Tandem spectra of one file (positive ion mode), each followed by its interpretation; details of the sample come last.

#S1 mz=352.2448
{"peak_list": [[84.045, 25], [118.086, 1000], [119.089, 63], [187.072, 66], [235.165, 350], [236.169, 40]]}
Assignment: No annotation. RT 8.1 min. Energy setting: 20.

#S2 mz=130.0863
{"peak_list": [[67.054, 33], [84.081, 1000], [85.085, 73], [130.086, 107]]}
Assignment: Likely formula C6H11NO2 ([M+H]+, ion C6H12NO2+). Class: Carboxylic acids and derivatives. Confidence 0.98. RT 8.3 min. Energy setting: 20.
Annotated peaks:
130.086: precursor
84.081: C5H10N+ (loss of CH2O2)
Ranked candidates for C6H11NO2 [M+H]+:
cycloleucine, NC1(C(=O)O)CCCC1: 0.16
Pipecolic acid, O=C(O)C1CCCCN1: 0.06
4-Methyl-2-pyroolidine carboxylic acid, CC1CNC(C(=O)O)C1: 0.06
other: 0.72

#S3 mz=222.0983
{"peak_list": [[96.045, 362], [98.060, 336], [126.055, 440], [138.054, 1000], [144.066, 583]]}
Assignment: N-acetylglucosamine, CC(=O)NC1C(O)OC(CO)C(O)C1O or a close isomer (C8H15NO6, [M+H]+). Class: Organooxygen compounds. Confidence 0.91. RT 8.2 min. Energy setting: 20.
Annotated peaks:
144.066: C6H10NO3+ (loss of C2H6O3)
138.054: C7H8NO2+ (loss of CH8O4)
126.055: C6H8NO2+ (loss of C2H8O4)
98.060: C5H8NO+
96.045: C5H6NO+
Ranked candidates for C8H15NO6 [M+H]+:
N-acetylglucosamine, CC(=O)NC1C(O)OC(CO)C(O)C1O: 0.23
N-Acetyl-D-Mannosamine, CC(=O)NC(C=O)C(O)C(O)C(O)CO: 0.12
CC(=O)NC1(O)CC(O)OC(CO)C1O: 0.05
other: 0.60

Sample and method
Species: Homo sapiens
MS platform: Bruker Impact II QqTOF
Study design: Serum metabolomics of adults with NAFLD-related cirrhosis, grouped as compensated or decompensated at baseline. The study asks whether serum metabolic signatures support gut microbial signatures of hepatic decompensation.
Material: serum
Method: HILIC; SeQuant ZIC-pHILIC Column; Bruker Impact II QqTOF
Clinical group: compensated NAFLD-related cirrhosis
Sample: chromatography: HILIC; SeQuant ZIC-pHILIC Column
Project: Cirrhosis-related metabolomics study
Repository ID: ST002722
